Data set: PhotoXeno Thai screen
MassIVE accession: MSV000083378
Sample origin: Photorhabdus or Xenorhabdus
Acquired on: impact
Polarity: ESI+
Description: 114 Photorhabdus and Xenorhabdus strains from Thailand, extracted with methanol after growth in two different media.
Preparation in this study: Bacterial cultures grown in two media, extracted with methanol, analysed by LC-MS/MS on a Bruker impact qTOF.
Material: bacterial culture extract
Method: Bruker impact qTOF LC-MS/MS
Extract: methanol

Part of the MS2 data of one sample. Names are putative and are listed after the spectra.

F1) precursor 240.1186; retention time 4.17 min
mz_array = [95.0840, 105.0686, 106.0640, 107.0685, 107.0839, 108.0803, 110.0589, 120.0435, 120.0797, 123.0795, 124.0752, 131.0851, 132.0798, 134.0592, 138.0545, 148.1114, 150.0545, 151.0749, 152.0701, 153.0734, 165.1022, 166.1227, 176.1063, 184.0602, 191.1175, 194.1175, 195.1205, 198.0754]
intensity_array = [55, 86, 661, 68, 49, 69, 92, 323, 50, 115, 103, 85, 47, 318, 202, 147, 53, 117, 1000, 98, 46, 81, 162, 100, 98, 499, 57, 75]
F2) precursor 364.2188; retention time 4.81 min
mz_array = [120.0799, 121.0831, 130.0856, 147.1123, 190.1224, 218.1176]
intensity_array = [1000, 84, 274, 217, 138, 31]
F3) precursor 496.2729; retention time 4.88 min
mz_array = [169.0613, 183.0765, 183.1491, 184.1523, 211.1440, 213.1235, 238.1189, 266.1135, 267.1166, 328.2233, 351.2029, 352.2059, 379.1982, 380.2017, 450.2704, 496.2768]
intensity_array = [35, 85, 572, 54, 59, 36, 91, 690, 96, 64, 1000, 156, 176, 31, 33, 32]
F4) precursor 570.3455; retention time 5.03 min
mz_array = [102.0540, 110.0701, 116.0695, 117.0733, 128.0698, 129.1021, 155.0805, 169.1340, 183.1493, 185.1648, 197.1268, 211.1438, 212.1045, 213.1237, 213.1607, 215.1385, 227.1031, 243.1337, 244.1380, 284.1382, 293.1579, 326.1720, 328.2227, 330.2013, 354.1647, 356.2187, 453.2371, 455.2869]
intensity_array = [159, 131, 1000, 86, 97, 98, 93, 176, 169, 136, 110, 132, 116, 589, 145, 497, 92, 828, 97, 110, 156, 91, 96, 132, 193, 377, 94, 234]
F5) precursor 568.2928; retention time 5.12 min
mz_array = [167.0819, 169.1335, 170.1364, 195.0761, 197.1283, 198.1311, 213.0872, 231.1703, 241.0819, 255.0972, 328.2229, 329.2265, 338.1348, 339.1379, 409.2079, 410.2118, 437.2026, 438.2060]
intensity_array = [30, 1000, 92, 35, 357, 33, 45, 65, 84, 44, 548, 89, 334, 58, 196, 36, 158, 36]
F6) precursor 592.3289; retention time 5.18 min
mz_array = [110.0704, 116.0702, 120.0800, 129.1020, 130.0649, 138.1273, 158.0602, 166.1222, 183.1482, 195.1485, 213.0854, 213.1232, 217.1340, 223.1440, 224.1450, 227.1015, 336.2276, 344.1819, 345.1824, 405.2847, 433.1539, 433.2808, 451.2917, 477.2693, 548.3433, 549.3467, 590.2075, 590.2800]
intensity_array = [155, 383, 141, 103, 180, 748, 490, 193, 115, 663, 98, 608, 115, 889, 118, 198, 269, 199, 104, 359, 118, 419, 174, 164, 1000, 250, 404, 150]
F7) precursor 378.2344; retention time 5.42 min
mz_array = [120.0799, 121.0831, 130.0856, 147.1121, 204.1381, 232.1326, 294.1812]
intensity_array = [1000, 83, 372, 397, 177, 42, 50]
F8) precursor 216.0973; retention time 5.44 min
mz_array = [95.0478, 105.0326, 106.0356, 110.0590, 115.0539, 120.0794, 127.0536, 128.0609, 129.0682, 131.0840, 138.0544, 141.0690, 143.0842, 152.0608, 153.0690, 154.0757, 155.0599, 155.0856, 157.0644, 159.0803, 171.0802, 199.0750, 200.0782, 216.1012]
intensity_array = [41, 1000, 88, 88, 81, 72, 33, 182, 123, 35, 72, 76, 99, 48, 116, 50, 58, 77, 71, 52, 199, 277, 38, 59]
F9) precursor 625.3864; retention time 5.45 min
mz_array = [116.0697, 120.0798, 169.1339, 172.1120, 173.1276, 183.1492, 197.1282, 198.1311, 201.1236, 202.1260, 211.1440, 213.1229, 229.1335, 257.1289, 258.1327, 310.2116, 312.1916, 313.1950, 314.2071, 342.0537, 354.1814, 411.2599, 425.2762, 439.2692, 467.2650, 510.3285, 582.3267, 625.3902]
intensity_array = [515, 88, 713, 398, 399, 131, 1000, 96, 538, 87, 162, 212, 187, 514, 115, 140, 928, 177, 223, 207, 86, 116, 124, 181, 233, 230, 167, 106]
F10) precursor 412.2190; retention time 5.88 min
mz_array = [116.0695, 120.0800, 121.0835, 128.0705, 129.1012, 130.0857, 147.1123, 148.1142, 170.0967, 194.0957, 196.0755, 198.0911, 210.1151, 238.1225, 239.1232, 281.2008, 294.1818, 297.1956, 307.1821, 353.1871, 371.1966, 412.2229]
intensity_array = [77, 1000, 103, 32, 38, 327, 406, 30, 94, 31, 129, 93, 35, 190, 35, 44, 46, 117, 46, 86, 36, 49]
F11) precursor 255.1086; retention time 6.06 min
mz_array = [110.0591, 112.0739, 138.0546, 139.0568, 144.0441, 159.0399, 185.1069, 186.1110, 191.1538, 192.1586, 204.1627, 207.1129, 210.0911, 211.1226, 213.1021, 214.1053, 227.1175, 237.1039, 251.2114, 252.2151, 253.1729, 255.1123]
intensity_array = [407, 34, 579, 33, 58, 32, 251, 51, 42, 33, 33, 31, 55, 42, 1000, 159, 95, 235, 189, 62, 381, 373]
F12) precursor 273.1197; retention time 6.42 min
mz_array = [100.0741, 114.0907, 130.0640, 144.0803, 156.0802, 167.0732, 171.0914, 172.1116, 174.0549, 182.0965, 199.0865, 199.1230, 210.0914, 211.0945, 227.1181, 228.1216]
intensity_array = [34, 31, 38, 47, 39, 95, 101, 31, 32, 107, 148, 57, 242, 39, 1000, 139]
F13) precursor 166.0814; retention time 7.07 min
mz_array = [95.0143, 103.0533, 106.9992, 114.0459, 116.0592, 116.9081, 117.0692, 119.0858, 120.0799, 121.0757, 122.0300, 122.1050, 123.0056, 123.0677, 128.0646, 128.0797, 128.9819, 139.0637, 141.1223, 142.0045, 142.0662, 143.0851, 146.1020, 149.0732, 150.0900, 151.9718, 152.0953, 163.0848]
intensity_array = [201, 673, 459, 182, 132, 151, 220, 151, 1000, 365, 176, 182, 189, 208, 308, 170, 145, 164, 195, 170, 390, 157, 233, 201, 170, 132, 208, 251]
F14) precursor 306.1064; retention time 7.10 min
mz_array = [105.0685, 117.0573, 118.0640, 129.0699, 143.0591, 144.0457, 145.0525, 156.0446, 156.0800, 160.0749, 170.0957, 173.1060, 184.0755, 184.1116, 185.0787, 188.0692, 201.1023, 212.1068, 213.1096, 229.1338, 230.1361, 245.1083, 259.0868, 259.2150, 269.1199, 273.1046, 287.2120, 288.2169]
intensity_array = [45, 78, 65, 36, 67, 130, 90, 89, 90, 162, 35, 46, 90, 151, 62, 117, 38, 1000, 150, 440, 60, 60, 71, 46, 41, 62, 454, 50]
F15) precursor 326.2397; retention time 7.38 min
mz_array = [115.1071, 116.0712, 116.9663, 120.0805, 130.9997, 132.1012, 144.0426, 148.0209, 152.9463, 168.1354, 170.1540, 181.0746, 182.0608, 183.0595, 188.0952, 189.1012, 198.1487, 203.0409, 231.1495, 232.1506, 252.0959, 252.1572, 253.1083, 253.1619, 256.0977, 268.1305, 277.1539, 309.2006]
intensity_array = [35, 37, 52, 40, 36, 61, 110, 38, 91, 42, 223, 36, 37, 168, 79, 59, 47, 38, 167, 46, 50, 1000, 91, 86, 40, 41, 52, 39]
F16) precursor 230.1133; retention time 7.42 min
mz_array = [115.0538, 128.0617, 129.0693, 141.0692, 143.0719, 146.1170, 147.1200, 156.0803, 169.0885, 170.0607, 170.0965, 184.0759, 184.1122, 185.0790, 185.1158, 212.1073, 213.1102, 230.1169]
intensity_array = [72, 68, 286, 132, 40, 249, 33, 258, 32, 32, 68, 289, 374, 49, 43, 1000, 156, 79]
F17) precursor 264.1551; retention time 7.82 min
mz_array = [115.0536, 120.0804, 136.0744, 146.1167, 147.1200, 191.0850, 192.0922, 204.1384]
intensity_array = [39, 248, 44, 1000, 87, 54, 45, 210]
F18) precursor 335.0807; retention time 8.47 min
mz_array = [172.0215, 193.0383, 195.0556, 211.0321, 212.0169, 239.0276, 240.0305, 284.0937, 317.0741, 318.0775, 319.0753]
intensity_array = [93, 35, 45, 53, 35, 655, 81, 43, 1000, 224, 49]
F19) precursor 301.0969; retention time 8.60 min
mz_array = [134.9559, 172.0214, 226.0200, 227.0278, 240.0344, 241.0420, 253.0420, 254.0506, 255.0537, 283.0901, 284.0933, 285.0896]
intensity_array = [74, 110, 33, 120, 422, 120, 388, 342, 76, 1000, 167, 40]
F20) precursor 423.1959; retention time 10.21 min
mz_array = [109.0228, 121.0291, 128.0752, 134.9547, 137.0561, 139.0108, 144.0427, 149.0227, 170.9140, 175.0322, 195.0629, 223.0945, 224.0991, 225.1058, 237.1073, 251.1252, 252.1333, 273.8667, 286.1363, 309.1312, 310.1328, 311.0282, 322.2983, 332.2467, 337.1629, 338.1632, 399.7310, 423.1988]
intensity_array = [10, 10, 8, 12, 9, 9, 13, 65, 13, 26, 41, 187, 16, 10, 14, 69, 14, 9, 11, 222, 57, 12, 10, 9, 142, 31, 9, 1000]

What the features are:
F1 (240.1186): Ion C12H18NO4+, likely [M+H]+ of C12H17NO4; structure open.
Peak assignments: 95.0840: C7H11+ (C5H7NO4 lost); 105.0686: C8H9+ (C4H9NO4 lost); 106.0640: C7H8N+ (C5H10O4 lost); 107.0839: C8H11+ (C4H7NO4 lost); 108.0803: C7H10N+ (C5H8O4 lost); 110.0589: C6H8NO+ (C6H10O3 lost); 120.0435: C7H6NO+ (C5H12O3 lost); 123.0795: C8H11O+ (C4H7NO3 lost); 124.0752: C7H10NO+ (C5H8O3 lost); 131.0851: C10H11+ (C2H7NO4 lost); 132.0798: C9H10N+ (C3H8O4 lost); 134.0592: C8H8NO+ (C4H10O3 lost); 138.0545: C7H8NO2+ (C5H10O2 lost); 148.1114: C10H14N+ (C2H4O4 lost); 150.0545: C8H8NO2+ (C4H10O2 lost); 151.0749: C9H11O2+ (C3H7NO2 lost); 152.0701: C8H10NO2+ (C4H8O2 lost); 166.1227: C10H16NO+ (C2H2O3 lost); 176.1063: C11H14NO+ (CH2O2 + H2O lost); 184.0602: C8H10NO4+ (C4H8 lost); 194.1175: C11H16NO2+ (CH2O2 lost); 198.0754: C9H12NO4+ (C3H6 lost)
Ranked candidates for C12H17NO4 [M+H]+: CC1=C(C(=O)O)C(C(C)C)C(C(=O)O)=C(C)N1, p=0.15; CCCC1C(C(=O)O)=C(C)NC(C)=C1C(=O)O, p=0.10; none of these, p=0.75
F2 (364.2188): Ion C19H30N3O4+, likely [M+H]+ of C19H29N3O4; structure open. Estimated probability 0.91.
Peak assignments: 130.0856: C6H12NO2+; 147.1123: C6H15N2O2+; 190.1224: C12H16NO+ (C7H14N2O3 lost)
Ranked candidates for C19H29N3O4 [M+H]+: CCCC(=O)NC(Cc1ccccc1)C(=O)NC(CCCCN)C(=O)O (in silico), p=0.11; none of these, p=0.89
F3 (496.2729): Ion C23H38N5O7+, likely [M+H]+ of C23H37N5O7; structure open. Class: Polypeptides.
Peak assignments: 183.0765: C8H11N2O3+; 183.1491: C10H19N2O+; 211.1440: C11H19N2O2+; 496.2768: precursor
Ranked candidates for C23H37N5O7 [M+H]+: CCC(C)C(NC(=O)C1CCCN1C(=O)CNC(=O)C1CCC(=O)N1)C(=O)NC(C(=O)O)C(C)C (in silico), p=0.15; CC(C)CC(NC(=O)C1CCCN1C(=O)CNC(=O)C1CCC(=O)N1)C(=O)NC(C(=O)O)C(C)C (in silico), p=0.04; none of these, p=0.81
F4 (570.3455): Ion C27H48N5O8+, likely [M+H]+ of C27H47N5O8; structure open.
Peak assignments: 102.0540: C4H8NO2+; 110.0701: C5H8N3+; 116.0695: C5H10NO2+; 128.0698: C6H10NO2+; 129.1021: C6H13N2O+; 155.0805: C7H11N2O2+; 169.1340: C9H17N2O+; 183.1493: C10H19N2O+; 185.1648: C10H21N2O+; 197.1268: C10H17N2O2+; 211.1438: C11H19N2O2+; 212.1045: C14H14NO+; 215.1385: C10H19N2O3+; 284.1382: C16H18N3O2+; 326.1720: C15H24N3O5+; 354.1647: C16H24N3O6+; 356.2187: C17H30N3O5+; 453.2371: C21H33N4O7+ (C6H15NO lost); 455.2869: C22H39N4O6+ (C5H9NO2 lost)
F5 (568.2928): Ion C26H42N5O9+, likely [M+H]+ of C26H41N5O9; structure open. Class: Polypeptides. Estimated probability 0.97.
Peak assignments: 169.1335: C9H17N2O+; 197.1283: C10H17N2O2+; 338.1348: C15H20N3O6+
Ranked candidates for C26H41N5O9 [M+H]+: CC(C)CC(NC(=O)C(NC(=O)C1CCCN1C(=O)C(CCC(=O)O)NC(=O)C1CCC(=O)N1)C(C)C)C(=O)O (in silico), p=0.08; CCC(C)C(NC(=O)C(NC(=O)C1CCCN1C(=O)C(CCC(=O)O)NC(=O)C1CCC(=O)N1)C(C)C)C(=O)O (in silico), p=0.03; none of these, p=0.89
F6 (592.3289): Composition C27H47N5NaO8+; not identified further. Another ion of the same compound would help confirm this. Estimated probability 0.91.
Peak assignments: 110.0704: C5H8N3+; 116.0702: C5H10NO2+; 129.1020: C6H13N2O+; 130.0649: C9H8N+; 138.1273: C9H16N+; 158.0602: C10H8NO+; 166.1222: C10H16NO+; 183.1482: C10H19N2O+; 195.1485: C11H19N2O+; 217.1340: C13H17N2O+; 433.1539: C19H26N2NaO8+ (C8H21N3 lost); 548.3433: C26H47N5NaO6+ (CO2 lost)
F7 (378.2344): Ion C20H32N3O4+, likely [M+H]+ of C20H31N3O4; structure open. Class: Carboxylic acids and derivatives. Estimated probability 1.00.
Peak assignments: 130.0856: C6H12NO2+; 147.1121: C6H15N2O2+; 204.1381: C13H18NO+ (C7H14N2O3 lost); 232.1326: C14H18NO2+ (C6H14N2O2 lost)
Ranked candidates for C20H31N3O4 [M+H]+: CCCCC(=O)NC(Cc1ccccc1)C(=O)NC(CCCCN)C(=O)O (in silico), p=0.09; CC(C)CC(=O)NC(Cc1ccccc1)C(=O)NC(CCCCN)C(=O)O (in silico), p=0.07; none of these, p=0.84
F8 (216.0973): Composition C13H14NO2+; not identified further.
Peak assignments: 95.0478: C6H7O+ (C7H7NO lost); 105.0326: C7H5O+ (C6H9NO lost); 110.0590: C6H8NO+ (C7H6O lost); 115.0539: C9H7+ (C4H7NO2 lost); 129.0682: C10H9+ (C3H5NO2 lost); 138.0544: C7H8NO2+ (C6H6 lost); 141.0690: C11H9+ (C2H5NO2 lost); 143.0842: C11H11+ (C2H3NO2 lost); 153.0690: C12H9+ (CH5NO2 lost); 155.0856: C12H11+ (CH3NO2 lost); 157.0644: C11H9O+ (C2H5NO lost); 159.0803: C11H11O+ (C2H3NO lost); 171.0802: C12H11O+ (CH3NO lost); 199.0750: C13H11O2+ (NH3 lost); 216.1012: precursor
F9 (625.3864): Ion C30H53N6O8+, likely [M+H]+ of C30H52N6O8; structure open. Class: Polypeptides.
Peak assignments: 116.0697: C5H10NO2+; 169.1339: C9H17N2O+; 172.1120: C12H14N+; 173.1276: C8H17N2O2+; 183.1492: C10H19N2O+; 197.1282: C10H17N2O2+; 201.1236: C9H17N2O3+; 211.1440: C11H19N2O2+; 213.1229: C10H17N2O3+; 229.1335: C14H17N2O+; 354.1814: C13H28N3O8+; 411.2599: C20H35N4O5+; 425.2762: C21H37N4O5+; 467.2650: C25H39O8+ (C5H14N6 lost); 510.3285: C25H44N5O6+ (C5H9NO2 lost); 625.3902: precursor
F10 (412.2190): Ion C23H30N3O4+, likely [M+H]+ of C23H29N3O4; structure open. Class: Carboxylic acids and derivatives.
Peak assignments: 116.0695: C5H10NO2+; 130.0857: C6H12NO2+; 147.1123: C6H15N2O2+; 170.0967: C12H12N+; 196.0755: C13H10NO+; 198.0911: C13H12NO+; 238.1225: C16H16NO+ (C7H14N2O3 lost); 281.2008: C19H25N2+ (C4H5NO4 lost); 297.1956: C19H25N2O+ (C4H5NO3 lost); 307.1821: C20H23N2O+ (C3H7NO3 lost); 353.1871: C21H25N2O3+ (C2H5NO lost); 412.2229: precursor
F11 (255.1086): Composition C15H15N2O2+; not identified further.
Peak assignments: 110.0591: C6H8NO+ (C9H7NO lost); 138.0546: C7H8NO2+ (C8H7N lost); 144.0441: C9H6NO+ (C6H9NO lost); 185.1069: C12H13N2+ (C3H2O2 lost); 210.0911: C14H12NO+ (CH3NO lost); 211.1226: C14H15N2+ (CO2 lost); 213.1021: C13H13N2O+ (C2H2O lost); 227.1175: C14H15N2O+ (CO lost); 255.1123: precursor
Ranked candidates for C15H14N2O2 [M+H]+: 3-[2-(1H-indol-3-yl)-2-oxoethylidene]piperidin-2-one, O=C1NCCCC1=CC(=O)c1c[nH]c2ccccc12, p=0.24; none of these, p=0.76
F12 (273.1197): Ion C15H17N2O3+, likely [M+H]+ of C15H16N2O3; structure open. Estimated probability 0.96.
Peak assignments: 144.0803: C10H10N+ (C5H7NO3 lost); 171.0914: C11H11N2+ (C4H6O3 lost); 182.0965: C13H12N+ (C2H5NO3 lost); 199.0865: C12H11N2O+ (C3H6O2 lost); 199.1230: C13H15N2+ (C2H2O3 lost); 210.0914: C14H12NO+ (CH5NO2 lost); 227.1181: C14H15N2O+ (CH2O2 lost)
F13 (166.0814): Unknown.
F14 (306.1064): No confident match or formula.
F15 (326.2397): No annotation.
F16 (230.1133): Ion C14H16NO2+, likely [M+H]+ of C14H15NO2; structure open. Estimated probability 0.96.
Peak assignments: 115.0538: C9H7+ (C5H9NO2 lost); 129.0693: C10H9+ (C4H7NO2 lost); 141.0692: C11H9+ (C3H7NO2 lost); 156.0803: C11H10N+ (C3H6O2 lost); 170.0965: C12H12N+ (C2H4O2 lost); 184.0759: C12H10NO+ (C2H6O lost); 184.1122: C13H14N+ (CH2O2 lost); 212.1073: C14H14NO+ (H2O lost); 230.1169: precursor
F17 (264.1551): Ion C15H22NO3+, likely [M+H]+ of C15H21NO3; structure open.
Peak assignments: 136.0744: C8H10NO+ (C7H12O2 lost); 146.1167: C7H16NO2+ (C8H6O lost); 204.1384: C13H18NO+ (C2H4O2 lost)
F18 (335.0807): Ion C19H15N2O2S+, likely [M+H]+ of C19H14N2O2S; structure open. Estimated probability 0.95.
Peak assignments: 172.0215: C10H6NS+ (C9H9NO2 lost); 211.0321: C12H7N2S+ (C7H8O2 lost); 239.0276: C13H7N2OS+ (C6H8O lost); 317.0741: C19H13N2OS+ (H2O lost)
F19 (301.0969): Ion C16H17N2O2S+, likely [M+H]+ of C16H16N2O2S; structure open. Estimated probability 0.95.
Peak assignments: 172.0214: C10H6NS+ (C6H11NO2 lost); 227.0278: C12H7N2OS+ (C4H10O lost); 241.0420: C13H9N2OS+ (C3H8O lost); 253.0420: C14H9N2OS+ (C2H8O lost); 283.0901: C16H15N2OS+ (H2O lost)
F20 (423.1959): Composition C20H32NaO8+; not identified further.
Peak assignments: 121.0291: C7H5O2+; 137.0561: C6H10NaO2+; 149.0227: C8H5O3+; 225.1058: C10H18NaO4+ (C10H14O4 lost); 237.1073: C11H18NaO4+ (C9H14O4 lost); 423.1988: precursor
